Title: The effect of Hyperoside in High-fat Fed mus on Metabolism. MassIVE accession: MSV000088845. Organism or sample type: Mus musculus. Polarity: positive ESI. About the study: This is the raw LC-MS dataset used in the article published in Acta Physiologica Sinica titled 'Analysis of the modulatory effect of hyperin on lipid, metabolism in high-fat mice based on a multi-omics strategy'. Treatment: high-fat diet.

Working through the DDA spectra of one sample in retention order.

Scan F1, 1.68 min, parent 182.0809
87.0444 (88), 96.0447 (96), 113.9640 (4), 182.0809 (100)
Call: Ion formula C9H12NO3+; adduct and structure open. (p = 1.00).
Possible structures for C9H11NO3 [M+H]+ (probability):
  0.06 4-(4-oxo-1-pyridinyl)butanoic acid, O=C(O)CCCn1ccc(=O)cc1
  0.04 4-(2-oxo-1-pyridinyl)butanoic acid, O=C(O)CCCn1ccccc1=O
  0.04 O=C([O-])CCC[n+]1cccc(O)c1 (in silico)
  0.86 none of these
Assigned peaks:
  182.0809: C9H12NO3+ (precursor)
  96.0447: C5H6NO+ (C4H6O2 lost)
  87.0444: C4H7O2+ (C5H5NO lost)

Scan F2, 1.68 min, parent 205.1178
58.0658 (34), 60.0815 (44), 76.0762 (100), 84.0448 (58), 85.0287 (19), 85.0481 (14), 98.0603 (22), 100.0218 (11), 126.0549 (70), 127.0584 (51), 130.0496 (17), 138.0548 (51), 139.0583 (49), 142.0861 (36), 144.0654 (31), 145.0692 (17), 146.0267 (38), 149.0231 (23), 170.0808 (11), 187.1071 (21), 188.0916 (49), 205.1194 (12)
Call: C8H17N2O4+; most likely C8H16N2O4 as [M+H]+. No structure assigned. Likely class: Carboxylic acids and derivatives. (p = 0.92).
Possible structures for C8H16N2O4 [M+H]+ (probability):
  0.37 gamma-glutamyl-alaninol, CC(CO)NC(=O)CCC(N)C(=O)O
  0.03 2-amino-5-(3-hydroxypropylamino)-5-oxopentanoic acid, NC(CCC(=O)NCCCO)C(=O)O (in silico)
  0.60 none of these
Assigned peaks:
  205.1194: C8H17N2O4+ (precursor)
  188.0916: C8H14NO4+ (NH3 lost)
  187.1071: C8H15N2O3+ (H2O lost)
  170.0808: C8H12NO3+ (H2O + NH3 lost)
  144.0654: C6H10NO3+ (C2H7NO lost)
  142.0861: C7H12NO2+ (CH5NO2 lost)
  138.0548: C7H8NO2+ (CH9NO2 lost)
  130.0496: C5H8NO3+ (C3H9NO lost)
  126.0549: C6H8NO2+ (C2H9NO2 lost)
  98.0603: C5H8NO+ (C3H9NO3 lost)
  85.0287: C4H5O2+ (C4H12N2O2 lost)
  84.0448: C4H6NO+ (C4H11NO3 lost)
  76.0762: C3H10NO+ (C5H7NO3 lost)
  60.0815: C3H10N+ (C5H7NO4 lost)
  58.0658: C3H8N+ (C5H9NO4 lost)

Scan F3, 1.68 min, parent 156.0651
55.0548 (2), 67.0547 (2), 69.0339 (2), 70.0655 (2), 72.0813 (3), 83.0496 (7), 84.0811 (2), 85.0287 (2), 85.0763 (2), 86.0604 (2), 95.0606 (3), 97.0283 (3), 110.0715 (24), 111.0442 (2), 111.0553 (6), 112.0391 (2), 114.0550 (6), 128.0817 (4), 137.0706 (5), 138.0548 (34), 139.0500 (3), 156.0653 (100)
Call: Ion formula C7H10NO3+; adduct and structure open. (p = 0.96).
Assigned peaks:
  156.0653: C7H10NO3+ (precursor)
  138.0548: C7H8NO2+ (H2O lost)
  114.0550: C5H8NO2+ (C2H2O lost)
  112.0391: C5H6NO2+ (C2H4O lost)
  111.0442: C6H7O2+ (CH3NO lost)
  97.0283: C5H5O2+ (C2H5NO lost)
  86.0604: C4H8NO+ (C3H2O2 lost)
  85.0287: C4H5O2+ (C3H5NO lost)
  84.0811: C5H10N+ (C2O3 lost)
  83.0496: C5H7O+ (C2H3NO2 lost)
  72.0813: C4H10N+ (C3O3 lost)
  70.0655: C4H8N+ (C3H2O3 lost)
  69.0339: C4H5O+ (C3H5NO2 lost)
  67.0547: C5H7+ (C2H3NO3 lost)
  55.0548: C4H7+ (C3H3NO3 lost)

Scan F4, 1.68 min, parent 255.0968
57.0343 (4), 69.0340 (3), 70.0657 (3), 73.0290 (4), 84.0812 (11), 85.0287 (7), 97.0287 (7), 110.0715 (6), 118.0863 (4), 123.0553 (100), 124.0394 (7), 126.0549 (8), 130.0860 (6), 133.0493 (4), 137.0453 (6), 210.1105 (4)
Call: Level 3: C11H15N2O5 | [M]+ | Nicotinamide riboside or isomer | NC(=O)c1ccc[n+](C2OC(CO)C(O)C2O)c1. Belongs to Organic oxygen compounds > Organooxygen compounds.
Assigned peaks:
  133.0493: C5H9O4+ (C6H6N2O lost)
  123.0553: C6H7N2O+ (C5H8O4 lost)
  97.0287: C5H5O2+ (C6H10N2O3 lost)
  85.0287: C4H5O2+ (C7H10N2O3 lost)
  73.0290: C3H5O2+ (C8H10N2O3 lost)
  69.0340: C4H5O+ (C7H10N2O4 lost)
  57.0343: C3H5O+ (C8H10N2O4 lost)

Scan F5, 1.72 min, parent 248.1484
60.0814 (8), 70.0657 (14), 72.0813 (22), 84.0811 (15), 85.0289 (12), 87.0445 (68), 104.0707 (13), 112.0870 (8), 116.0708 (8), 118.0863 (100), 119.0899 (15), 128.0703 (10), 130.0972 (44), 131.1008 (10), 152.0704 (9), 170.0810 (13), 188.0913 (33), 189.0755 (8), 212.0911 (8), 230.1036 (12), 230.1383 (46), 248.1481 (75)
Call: C11H22NO5+; most likely C11H21NO5 as [M+H]+. No structure assigned. (p = 0.78).
Assigned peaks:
  248.1481: C11H22NO5+ (precursor)
  230.1383: C11H20NO4+ (H2O lost)
  189.0755: C8H13O5+ (C3H9N lost)
  188.0913: C8H14NO4+ (C3H8O lost)
  170.0810: C8H12NO3+ (C3H10O2 lost)
  152.0704: C8H10NO2+ (C3H12O3 lost)
  128.0703: C6H10NO2+ (C5H12O3 lost)
  118.0863: C5H12NO2+ (C6H10O3 lost)
  116.0708: C5H10NO2+ (C6H12O3 lost)
  104.0707: C4H10NO2+ (C7H12O3 lost)
  87.0445: C4H7O2+ (C7H15NO3 lost)
  85.0289: C4H5O2+ (C7H17NO3 lost)
  84.0811: C5H10N+ (C6H12O5 lost)
  72.0813: C4H10N+ (C7H12O5 lost)
  70.0657: C4H8N+ (C7H14O5 lost)
  60.0814: C3H10N+ (C8H12O5 lost)

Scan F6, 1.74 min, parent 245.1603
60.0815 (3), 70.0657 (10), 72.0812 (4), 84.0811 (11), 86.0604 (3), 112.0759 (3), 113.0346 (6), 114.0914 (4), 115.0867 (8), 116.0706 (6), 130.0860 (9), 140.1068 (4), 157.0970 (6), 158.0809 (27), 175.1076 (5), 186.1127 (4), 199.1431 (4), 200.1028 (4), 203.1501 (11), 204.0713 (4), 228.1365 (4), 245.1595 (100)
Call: C10H21N4O3+; most likely C10H20N4O3 as [M+H]+. No structure assigned. Likely class: Carboxylic acids and derivatives. (p = 0.94).
Possible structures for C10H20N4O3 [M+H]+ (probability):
  0.10 CC(=O)NC(CCCNC(=N)N(C)C)C(=O)O (in silico)
  0.04 CN=C(NC)NCCCC(NC(C)=O)C(=O)O (in silico)
  0.86 none of these
Assigned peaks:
  245.1595: C10H21N4O3+ (precursor)
  203.1501: C8H19N4O2+ (C2H2O lost)
  200.1028: C8H14N3O3+ (C2H7N lost)
  186.1127: C9H16NO3+ (CH5N3 lost)
  175.1076: C7H15N2O3+ (C3H6N2 lost)
  158.0809: C7H12NO3+ (C3H9N3 lost)
  157.0970: C7H13N2O2+ (C3H8N2O lost)
  140.1068: C8H14NO+ (C2H7N3O2 lost)
  130.0860: C6H12NO2+ (C4H9N3O lost)
  116.0706: C5H10NO2+ (C5H11N3O lost)
  115.0867: C5H11N2O+ (C5H10N2O2 lost)
  114.0914: C6H12NO+ (C4H9N3O2 lost)
  113.0346: C4H5N2O2+ (C6H16N2O lost)
  112.0759: C6H10NO+ (C4H11N3O2 lost)
  86.0604: C4H8NO+ (C6H13N3O2 lost)
  84.0811: C5H10N+ (C5H11N3O3 lost)
  72.0812: C4H10N+ (C6H11N3O3 lost)
  70.0657: C4H8N+ (C6H13N3O3 lost)
  60.0815: C3H10N+ (C7H11N3O3 lost)

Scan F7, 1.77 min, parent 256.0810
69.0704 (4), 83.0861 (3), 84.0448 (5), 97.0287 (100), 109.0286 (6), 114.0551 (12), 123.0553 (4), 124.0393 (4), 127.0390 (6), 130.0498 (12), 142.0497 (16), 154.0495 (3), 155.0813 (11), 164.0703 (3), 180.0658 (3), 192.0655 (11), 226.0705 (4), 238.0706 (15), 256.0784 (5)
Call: Ion formula C11H14NO6+; adduct and structure open. Likely class: Carboxylic acids and derivatives. (p = 0.99).
Assigned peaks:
  238.0706: C11H12NO5+ (H2O lost)
  226.0705: C10H12NO5+ (CH2O lost)
  192.0655: C10H10NO3+ (CH2O2 + H2O lost)
  142.0497: C6H8NO3+ (C5H6O3 lost)
  130.0498: C5H8NO3+ (C6H6O3 lost)
  127.0390: C6H7O3+ (C5H7NO3 lost)
  124.0393: C6H6NO2+ (C5H8O4 lost)
  114.0551: C5H8NO2+ (C6H6O4 lost)
  109.0286: C6H5O2+ (C5H9NO4 lost)
  97.0287: C5H5O2+ (C6H9NO4 lost)
  84.0448: C4H6NO+ (C7H8O5 lost)

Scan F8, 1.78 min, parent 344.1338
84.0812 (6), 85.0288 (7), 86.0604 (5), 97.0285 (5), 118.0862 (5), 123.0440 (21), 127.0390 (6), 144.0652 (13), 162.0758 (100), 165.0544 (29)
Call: C15H22NO8+; most likely C15H21NO8 as [M+H]+. No structure assigned. (p = 0.95).
Assigned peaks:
  165.0544: C9H9O3+ (C6H13NO5 lost)
  162.0758: C6H12NO4+ (C9H10O4 lost)
  144.0652: C6H10NO3+
  127.0390: C6H7O3+
  123.0440: C7H7O2+
  118.0862: C5H12NO2+
  97.0285: C5H5O2+
  86.0604: C4H8NO+
  85.0288: C4H5O2+
  84.0812: C5H10N+

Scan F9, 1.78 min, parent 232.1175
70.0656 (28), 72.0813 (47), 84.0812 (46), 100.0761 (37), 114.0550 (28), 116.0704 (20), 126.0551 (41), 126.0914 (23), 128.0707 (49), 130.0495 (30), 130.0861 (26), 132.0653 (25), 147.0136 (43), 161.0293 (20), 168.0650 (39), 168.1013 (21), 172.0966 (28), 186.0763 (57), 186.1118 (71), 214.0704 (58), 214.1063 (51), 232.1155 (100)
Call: C10H18NO5+; most likely C10H17NO5 as [M+H]+. No structure assigned. Likely class: Carboxylic acids and derivatives. (p = 0.91).
Possible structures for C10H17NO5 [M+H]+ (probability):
  0.39 CC(C)C(C(=O)O)N1CC(O)CC1C(=O)O
  0.04 aminoadipic-acid-C4:0, CCCC(=O)NC(CCCC(=O)O)C(=O)O
  0.03 CC(C)(C)OC(=O)N1CC(O)CC1C(=O)O
  0.54 none of these
Assigned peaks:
  232.1155: C10H18NO5+ (precursor)
  186.1118: C9H16NO3+ (CH2O2 lost)
  186.0763: C8H12NO4+ (C2H6O lost)
  172.0966: C8H14NO3+ (C2H4O2 lost)
  168.1013: C9H14NO2+ (CH2O2 + H2O lost)
  168.0650: C8H10NO3+ (C2H8O2 lost)
  132.0653: C5H10NO3+ (C5H8O2 lost)
  130.0861: C6H12NO2+ (C4H6O3 lost)
  130.0495: C5H8NO3+ (C5H10O2 lost)
  128.0707: C6H10NO2+ (C4H8O3 lost)
  126.0914: C7H12NO+ (C3H6O4 lost)
  126.0551: C6H8NO2+ (C4H10O3 lost)
  116.0704: C5H10NO2+ (C5H8O3 lost)
  114.0550: C5H8NO2+ (C5H10O3 lost)
  100.0761: C5H10NO+ (C5H8O4 lost)
  84.0812: C5H10N+ (C5H8O5 lost)
  72.0813: C4H10N+ (C6H8O5 lost)
  70.0656: C4H8N+ (C6H10O5 lost)

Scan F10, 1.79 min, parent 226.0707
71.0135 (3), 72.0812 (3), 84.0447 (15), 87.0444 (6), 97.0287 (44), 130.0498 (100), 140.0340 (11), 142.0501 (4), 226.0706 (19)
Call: Ion formula C10H12NO5+; adduct and structure open. Likely class: Carboxylic acids and derivatives. (p = 1.00).
Assigned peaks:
  226.0706: C10H12NO5+ (precursor)
  140.0340: C6H6NO3+ (C4H6O2 lost)
  130.0498: C5H8NO3+ (C5H4O2 lost)
  97.0287: C5H5O2+ (C5H7NO3 lost)
  87.0444: C4H7O2+ (C6H5NO3 lost)
  84.0447: C4H6NO+ (C6H6O4 lost)

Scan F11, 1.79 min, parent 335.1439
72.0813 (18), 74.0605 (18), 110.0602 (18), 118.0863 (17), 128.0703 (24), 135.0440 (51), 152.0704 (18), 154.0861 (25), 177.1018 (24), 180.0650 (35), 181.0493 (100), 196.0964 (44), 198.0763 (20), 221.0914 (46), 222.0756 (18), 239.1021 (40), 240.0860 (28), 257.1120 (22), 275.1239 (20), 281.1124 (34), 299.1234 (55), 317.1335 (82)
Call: C13H23N2O8+; most likely C13H22N2O8 as [M+H]+. No structure assigned. (p = 0.96).
Possible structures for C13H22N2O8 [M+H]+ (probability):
  0.14 5,7-Di-N-acetyl-legionaminic acid, CC(=O)NC(C(C)O)C1OC(O)(C(=O)O)CC(O)C1NC(C)=O
  0.08 5,7-diacetamido-4,6,8-trihydroxy-2-oxononanoic acid, CC(=O)NC(C(C)O)C(O)C(NC(C)=O)C(O)CC(=O)C(=O)O
  0.78 none of these
Assigned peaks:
  317.1335: C13H21N2O7+ (H2O lost)
  299.1234: C13H19N2O6+ (2 H2O lost)
  281.1124: C13H17N2O5+ (3 H2O lost)
  275.1239: C11H19N2O6+ (C2H4O2 lost)
  240.0860: C11H14NO5+ (C2H9NO3 lost)
  239.1021: C11H15N2O4+ (C2H8O4 lost)
  222.0756: C11H12NO4+ (C2H11NO4 lost)
  221.0914: C11H13N2O3+ (C2H10O5 lost)
  198.0763: C9H12NO4+ (C4H11NO4 lost)
  196.0964: C10H14NO3+ (C3H9NO5 lost)
  181.0493: C9H9O4+ (C4H14N2O4 lost)
  180.0650: C9H10NO3+ (C4H13NO5 lost)
  177.1018: C10H13N2O+ (C3H10O7 lost)
  154.0861: C8H12NO2+ (C5H11NO6 lost)
  152.0704: C8H10NO2+ (C5H13NO6 lost)
  135.0440: C8H7O2+
  128.0703: C6H10NO2+
  118.0863: C5H12NO2+
  110.0602: C6H8NO+
  74.0605: C3H8NO+
  72.0813: C4H10N+

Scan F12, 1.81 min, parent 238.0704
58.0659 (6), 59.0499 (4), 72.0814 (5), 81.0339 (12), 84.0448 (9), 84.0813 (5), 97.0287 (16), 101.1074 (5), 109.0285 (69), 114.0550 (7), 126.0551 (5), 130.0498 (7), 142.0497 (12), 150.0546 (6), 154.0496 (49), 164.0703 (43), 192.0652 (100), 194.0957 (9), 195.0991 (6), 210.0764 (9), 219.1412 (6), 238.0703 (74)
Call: Ion formula C11H12NO5+; adduct and structure open. (p = 0.99).
Assigned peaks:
  238.0703: C11H12NO5+ (precursor)
  210.0764: C10H12NO4+ (CO lost)
  192.0652: C10H10NO3+ (CH2O2 lost)
  164.0703: C9H10NO2+ (C2H2O3 lost)
  154.0496: C7H8NO3+ (C4H4O2 lost)
  150.0546: C8H8NO2+ (C3H4O3 lost)
  142.0497: C6H8NO3+ (C5H4O2 lost)
  130.0498: C5H8NO3+ (C6H4O2 lost)
  126.0551: C6H8NO2+ (C5H4O3 lost)
  114.0550: C5H8NO2+ (C6H4O3 lost)
  109.0285: C6H5O2+ (C5H7NO3 lost)
  97.0287: C5H5O2+ (C6H7NO3 lost)
  84.0448: C4H6NO+ (C7H6O4 lost)
  81.0339: C5H5O+ (C6H7NO4 lost)
  58.0659: C3H8N+ (C8H4O5 lost)

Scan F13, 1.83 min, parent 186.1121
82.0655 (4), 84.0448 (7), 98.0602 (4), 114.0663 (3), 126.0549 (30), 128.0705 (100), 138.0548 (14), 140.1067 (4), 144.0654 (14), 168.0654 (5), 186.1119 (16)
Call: Ion formula C9H16NO3+; adduct and structure open. Likely class: Carboxylic acids and derivatives. (p = 1.00).
Assigned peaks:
  186.1119: C9H16NO3+ (precursor)
  144.0654: C6H10NO3+ (C3H6 lost)
  140.1067: C8H14NO+ (CH2O2 lost)
  138.0548: C7H8NO2+ (C2H8O lost)
  128.0705: C6H10NO2+ (C3H6O lost)
  126.0549: C6H8NO2+ (C3H8O lost)
  84.0448: C4H6NO+ (C5H10O2 lost)
  82.0655: C5H8N+ (C4H8O3 lost)

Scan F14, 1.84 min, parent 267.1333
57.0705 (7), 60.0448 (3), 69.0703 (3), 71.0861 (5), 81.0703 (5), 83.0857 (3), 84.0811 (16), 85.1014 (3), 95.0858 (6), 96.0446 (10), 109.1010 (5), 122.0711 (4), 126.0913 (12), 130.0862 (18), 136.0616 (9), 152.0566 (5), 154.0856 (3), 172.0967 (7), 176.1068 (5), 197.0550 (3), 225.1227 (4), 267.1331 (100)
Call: Tentative composition C13H19N2O4+. (p = 0.56).
Assigned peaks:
  267.1331: C13H19N2O4+ (precursor)
  225.1227: C11H17N2O3+ (C2H2O lost)
  197.0550: C8H9N2O4+ (C5H10 lost)
  176.1068: C11H14NO+ (C2H5NO3 lost)
  172.0967: C8H14NO3+ (C5H5NO lost)
  154.0856: C8H12NO2+ (C5H7NO2 lost)
  130.0862: C6H12NO2+ (C7H7NO2 lost)
  126.0913: C7H12NO+ (C6H7NO3 lost)
  109.1010: C8H13+ (C5H6N2O4 lost)
  96.0446: C5H6NO+ (C8H13NO3 lost)
  95.0858: C7H11+ (C6H8N2O4 lost)
  85.1014: C6H13+ (C7H6N2O4 lost)
  84.0811: C5H10N+ (C8H9NO4 lost)
  83.0857: C6H11+ (C7H8N2O4 lost)
  81.0703: C6H9+ (C7H10N2O4 lost)
  71.0861: C5H11+ (C8H8N2O4 lost)
  69.0703: C5H9+ (C8H10N2O4 lost)
  60.0448: C2H6NO+
  57.0705: C4H9+

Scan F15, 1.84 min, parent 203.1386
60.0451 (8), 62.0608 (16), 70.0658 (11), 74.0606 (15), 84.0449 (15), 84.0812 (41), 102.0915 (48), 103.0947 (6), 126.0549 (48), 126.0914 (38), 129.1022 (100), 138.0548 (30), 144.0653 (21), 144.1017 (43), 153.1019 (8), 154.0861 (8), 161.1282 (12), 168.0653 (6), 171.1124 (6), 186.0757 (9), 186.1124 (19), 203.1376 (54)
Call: Ion formula C9H19N2O3+; adduct and structure open. (p = 1.00).
Assigned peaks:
  203.1376: C9H19N2O3+ (precursor)
  186.1124: C9H16NO3+ (NH3 lost)
  171.1124: C8H15N2O2+ (CH4O lost)
  161.1282: C7H17N2O2+ (C2H2O lost)
  154.0861: C8H12NO2+ (CH7NO lost)
  153.1019: C8H13N2O+ (CH6O2 lost)
  144.1017: C7H14NO2+ (C2H5NO lost)
  144.0653: C6H10NO3+ (C3H9N lost)
  129.1022: C6H13N2O+ (C3H6O2 lost)
  126.0914: C7H12NO+ (C2H7NO2 lost)
  126.0549: C6H8NO2+ (C3H11NO lost)
  102.0915: C5H12NO+ (C4H7NO2 lost)
  84.0812: C5H10N+ (C4H9NO3 lost)
  84.0449: C4H6NO+ (C5H13NO2 lost)
  74.0606: C3H8NO+ (C6H11NO2 lost)
  70.0658: C4H8N+ (C5H11NO3 lost)
  62.0608: C2H8NO+ (C7H11NO2 lost)
  60.0451: C2H6NO+ (C7H13NO2 lost)

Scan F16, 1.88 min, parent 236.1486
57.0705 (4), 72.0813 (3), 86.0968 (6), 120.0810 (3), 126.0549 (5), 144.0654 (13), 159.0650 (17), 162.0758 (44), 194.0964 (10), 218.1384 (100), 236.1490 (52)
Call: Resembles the [M+H]+ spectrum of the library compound (CCC(C)C(C)NC(C=O)C(O)C(O)C(O)CO, m/z 264.1805); the precursor differs by -C2H4. That gives C10H21NO5 ([M+H]+). The scaffold is a hypothesis.
Assigned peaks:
  236.1490: C10H22NO5+ (precursor)
  218.1384: C10H20NO4+ (H2O lost)
  162.0758: C6H12NO4+ (C4H10O lost)
  126.0549: C6H8NO2+ (C4H14O3 lost)
  57.0705: C4H9+ (C6H13NO5 lost)

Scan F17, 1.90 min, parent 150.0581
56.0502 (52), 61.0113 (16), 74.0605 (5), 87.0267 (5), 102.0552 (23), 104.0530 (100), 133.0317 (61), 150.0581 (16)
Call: [M+H]+, C5H11NO2S, C(N)(CCSC)C(=O)O, Methionine [level 2].
Assigned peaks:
  150.0581: C5H12NO2S+ (precursor)
  133.0317: C5H9O2S+ (NH3 lost)
  104.0530: C4H10NS+ (CH2O2 lost)
  102.0552: C4H8NO2+ (CH4S lost)
  87.0267: C4H7S+ (CH5NO2 lost)
  74.0605: C3H8NO+ (C2H4OS lost)
  61.0113: C2H5S+ (C3H7NO2 lost)
  56.0502: C3H6N+ (C2H6O2S lost)

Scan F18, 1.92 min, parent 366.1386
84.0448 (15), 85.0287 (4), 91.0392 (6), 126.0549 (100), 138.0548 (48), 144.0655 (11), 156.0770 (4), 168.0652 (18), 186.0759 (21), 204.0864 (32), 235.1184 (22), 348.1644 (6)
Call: [M+H-H2O]+ of C14H25NO11: Gal.beta.1-4GlcNAc, CC(=O)NC1C(O)OC(CO)C(OC2OC(CO)C(O)C(O)C2O)C1O, or an isomer much like it. Likely class: Organooxygen compounds. (p = 0.97).
Possible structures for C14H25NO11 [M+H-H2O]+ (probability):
  0.06 Glycan Lacto-N-biose, CC(=O)NC1C(O)OC(CO)C(O)C1OC1OC(CO)C(O)C(O)C1O
  0.04 Gal.beta.1-4GlcNAc, CC(=O)NC1C(O)OC(CO)C(OC2OC(CO)C(O)C(O)C2O)C1O
  0.90 none of these
Assigned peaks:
  235.1184: C10H19O6+ (C4H5NO4 lost)
  204.0864: C8H14NO5+ (C6H10O5 lost)
  186.0759: C8H12NO4+ (C6H12O6 lost)
  168.0652: C8H10NO3+ (C6H14O7 lost)
  144.0655: C6H10NO3+
  138.0548: C7H8NO2+
  126.0549: C6H8NO2+
  91.0392: C3H7O3+
  84.0448: C4H6NO+

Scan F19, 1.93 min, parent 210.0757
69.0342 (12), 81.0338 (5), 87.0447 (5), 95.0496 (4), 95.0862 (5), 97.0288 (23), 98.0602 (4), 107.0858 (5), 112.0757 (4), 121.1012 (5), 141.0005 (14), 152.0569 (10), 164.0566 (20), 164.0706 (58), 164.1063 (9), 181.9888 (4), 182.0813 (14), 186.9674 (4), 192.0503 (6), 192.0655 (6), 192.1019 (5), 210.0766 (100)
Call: Ion formula C10H12NO4+; adduct and structure open. (p = 0.99).
Assigned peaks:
  210.0766: C10H12NO4+ (precursor)
  192.0655: C10H10NO3+ (H2O lost)
  182.0813: C9H12NO3+ (CO lost)
  164.0706: C9H10NO2+ (CH2O2 lost)
  112.0757: C6H10NO+ (C4H2O3 lost)
  107.0858: C8H11+ (C2HNO4 lost)
  98.0602: C5H8NO+ (C5H4O3 lost)
  97.0288: C5H5O2+ (C5H7NO2 lost)
  95.0862: C7H11+ (C3HNO4 lost)
  95.0496: C6H7O+ (C4H5NO3 lost)
  87.0447: C4H7O2+ (C6H5NO2 lost)
  81.0338: C5H5O+ (C5H7NO3 lost)
  69.0342: C4H5O+ (C6H7NO3 lost)

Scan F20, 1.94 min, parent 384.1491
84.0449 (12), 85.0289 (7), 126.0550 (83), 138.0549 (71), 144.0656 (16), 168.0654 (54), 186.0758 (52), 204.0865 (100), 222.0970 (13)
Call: [M+H]+ of C14H25NO11: Gal.beta.1-4GlcNAc, CC(=O)NC1C(O)OC(CO)C(OC2OC(CO)C(O)C(O)C2O)C1O, or an isomer much like it. Likely class: Organooxygen compounds. (p = 1.00).
Possible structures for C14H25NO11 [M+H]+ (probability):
  0.14 Gal.beta.1-4GlcNAc, CC(=O)NC1C(O)OC(CO)C(OC2OC(CO)C(O)C(O)C2O)C1O
  0.14 Glycan Lacto-N-biose, CC(=O)NC1C(O)OC(CO)C(O)C1OC1OC(CO)C(O)C(O)C1O
  0.07 beta-Galp-(1->6)-GlcNAcp, CC(=O)NC1C(O)OC(COC2OC(CO)C(O)C(O)C2O)C(O)C1O
  0.03 beta-GalpNAc-(1->2)-Galp, CC(=O)NC1C(OC2C(O)OC(CO)C(O)C2O)OC(CO)C(O)C1O
  0.62 none of these
Assigned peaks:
  222.0970: C8H16NO6+ (C6H10O5 lost)
  204.0865: C8H14NO5+ (C6H12O6 lost)
  186.0758: C8H12NO4+ (C6H14O7 lost)
  168.0654: C8H10NO3+
  144.0656: C6H10NO3+
  138.0549: C7H8NO2+
  126.0550: C6H8NO2+
  85.0289: C4H5O2+
  84.0449: C4H6NO+

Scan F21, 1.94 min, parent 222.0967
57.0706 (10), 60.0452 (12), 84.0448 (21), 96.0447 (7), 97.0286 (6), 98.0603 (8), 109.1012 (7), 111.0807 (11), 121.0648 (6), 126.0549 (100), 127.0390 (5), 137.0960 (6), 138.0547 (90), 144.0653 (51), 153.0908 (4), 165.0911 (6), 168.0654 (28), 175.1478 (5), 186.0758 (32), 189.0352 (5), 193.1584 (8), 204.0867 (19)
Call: Level 2: N-acetylglucosamine | C8H15NO6 | [M+H]+ | CC(=O)NC1C(O)OC(CO)C(O)C1O The spectrum does not separate it from N-Acetyl-D-Mannosamine (CC(=O)NC(C=O)C(O)C(O)C(O)CO). Compound class: Organooxygen compounds.
Assigned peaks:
  204.0867: C8H14NO5+ (H2O lost)
  186.0758: C8H12NO4+ (2 H2O lost)
  168.0654: C8H10NO3+ (3 H2O lost)
  144.0653: C6H10NO3+ (C2H6O3 lost)
  138.0547: C7H8NO2+ (CH8O4 lost)
  127.0390: C6H7O3+ (C2H9NO3 lost)
  126.0549: C6H8NO2+ (C2H8O4 lost)
  98.0603: C5H8NO+ (C3H8O5 lost)
  97.0286: C5H5O2+ (C3H11NO4 lost)
  96.0447: C5H6NO+ (C3H10O5 lost)
  84.0448: C4H6NO+ (C4H10O5 lost)
  60.0452: C2H6NO+ (C6H10O5 lost)

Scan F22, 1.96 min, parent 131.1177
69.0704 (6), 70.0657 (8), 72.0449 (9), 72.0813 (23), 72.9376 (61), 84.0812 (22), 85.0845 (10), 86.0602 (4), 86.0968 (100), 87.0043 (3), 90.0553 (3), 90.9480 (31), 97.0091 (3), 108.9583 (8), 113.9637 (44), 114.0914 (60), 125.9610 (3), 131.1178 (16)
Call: Ion formula C6H15N2O+; adduct and structure open. (p = 1.00).
Possible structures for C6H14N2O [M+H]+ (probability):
  0.17 N-acetylputrescine, CC(=O)NCCCCN
  0.04 N-(5-aminopentyl)formamide, NCCCCCNC=O
  0.79 none of these
Assigned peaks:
  131.1178: C6H15N2O+ (precursor)
  114.0914: C6H12NO+ (NH3 lost)
  86.0968: C5H12N+ (CH3NO lost)
  84.0812: C5H10N+ (CH5NO lost)
  72.0813: C4H10N+ (C2H5NO lost)
  72.0449: C3H6NO+ (C3H9N lost)
  70.0657: C4H8N+ (C2H7NO lost)
  69.0704: C5H9+ (CH6N2O lost)

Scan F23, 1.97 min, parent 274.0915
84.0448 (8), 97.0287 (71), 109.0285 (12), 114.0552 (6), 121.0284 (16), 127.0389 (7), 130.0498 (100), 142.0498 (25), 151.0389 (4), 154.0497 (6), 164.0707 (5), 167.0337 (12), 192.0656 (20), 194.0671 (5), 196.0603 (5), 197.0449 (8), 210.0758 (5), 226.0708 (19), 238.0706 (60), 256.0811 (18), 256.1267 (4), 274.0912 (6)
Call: Ion formula C11H16NO7+; adduct and structure open. (p = 0.99).
Possible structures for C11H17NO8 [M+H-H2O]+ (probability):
  0.12 N-Fructosyl pyroglutamate, O=C(O)C1CCC(=O)N1CC1(O)OC(CO)C(O)C1O
  0.07 O=C(O)C1CCC(=O)N1CC1(O)OCC(O)C(O)C1O
  0.04 O=C(CN1C(=O)CCC1C(=O)O)C(O)C(O)C(O)CO
  0.77 none of these
Assigned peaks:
  274.0912: C11H16NO7+ (precursor)
  256.0811: C11H14NO6+ (H2O lost)
  238.0706: C11H12NO5+ (2 H2O lost)
  226.0708: C10H12NO5+ (CH4O2 lost)
  210.0758: C10H12NO4+ (CH2O2 + H2O lost)
  197.0449: C9H9O5+ (C2H7NO2 lost)
  196.0603: C9H10NO4+ (C2H6O3 lost)
  192.0656: C10H10NO3+ (CH6O4 lost)
  167.0337: C8H7O4+ (C3H9NO3 lost)
  164.0707: C9H10NO2+ (C2H6O5 lost)
  154.0497: C7H8NO3+ (C4H8O4 lost)
  151.0389: C8H7O3+ (C3H9NO4 lost)
  142.0498: C6H8NO3+ (C5H8O4 lost)
  130.0498: C5H8NO3+ (C6H8O4 lost)
  127.0389: C6H7O3+ (C5H9NO4 lost)
  121.0284: C7H5O2+ (C4H11NO5 lost)
  114.0552: C5H8NO2+ (C6H8O5 lost)
  109.0285: C6H5O2+ (C5H11NO5 lost)
  97.0287: C5H5O2+ (C6H11NO5 lost)
  84.0448: C4H6NO+ (C7H10O6 lost)

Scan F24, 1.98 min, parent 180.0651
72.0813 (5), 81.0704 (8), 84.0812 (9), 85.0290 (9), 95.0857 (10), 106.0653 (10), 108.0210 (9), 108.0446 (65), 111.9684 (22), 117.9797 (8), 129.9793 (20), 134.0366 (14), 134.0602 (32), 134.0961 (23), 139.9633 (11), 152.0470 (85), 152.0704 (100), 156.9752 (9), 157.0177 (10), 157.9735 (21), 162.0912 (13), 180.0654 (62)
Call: C9H10NO3+; most likely C9H9NO3 as [M+H]+. No structure assigned. (p = 0.92).
Possible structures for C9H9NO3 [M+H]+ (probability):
  0.34 Adrenochrome, CN1CC(O)C2=CC(=O)C(=O)C=C21
  0.08 6-hydroxy-3-methyl-3,4-dihydro-1,4-benzoxazin-2-one, CC1Nc2cc(O)ccc2OC1=O
  0.05 5-hydroxy-3-methyl-3,4-dihydro-1,4-benzoxazin-2-one, CC1Nc2c(O)cccc2OC1=O
  0.53 none of these
Assigned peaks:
  180.0654: C9H10NO3+ (precursor)
  152.0704: C8H10NO2+ (CO lost)
  152.0470: C8H8O3+•
  134.0602: C8H8NO+ (CH2O2 lost)
  134.0366: C8H6O2+•
  108.0446: C6H6NO+ (C3H4O2 lost)
  106.0653: C7H8N+ (C2H2O3 lost)
  85.0290: C4H5O2+ (C5H5NO lost)
  81.0704: C6H9+ (C3HNO3 lost)

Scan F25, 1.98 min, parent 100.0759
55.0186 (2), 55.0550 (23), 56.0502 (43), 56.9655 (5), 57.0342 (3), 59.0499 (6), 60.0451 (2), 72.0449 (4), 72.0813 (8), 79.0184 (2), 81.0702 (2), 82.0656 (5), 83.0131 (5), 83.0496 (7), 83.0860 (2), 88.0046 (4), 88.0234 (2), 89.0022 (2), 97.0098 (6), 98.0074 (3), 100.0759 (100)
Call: Ion formula C5H10NO+; adduct and structure open. (p = 1.00).
Assigned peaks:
  100.0759: C5H10NO+ (precursor)
  83.0496: C5H7O+ (NH3 lost)
  82.0656: C5H8N+ (H2O lost)
  72.0813: C4H10N+ (CO lost)
  72.0449: C3H6NO+ (C2H4 lost)
  60.0451: C2H6NO+ (C3H4 lost)
  59.0499: C3H7O+ (C2H3N lost)
  57.0342: C3H5O+ (C2H5N lost)
  56.0502: C3H6N+ (C2H4O lost)
  55.0550: C4H7+ (CH3NO lost)
  55.0186: C3H3O+ (C2H7N lost)
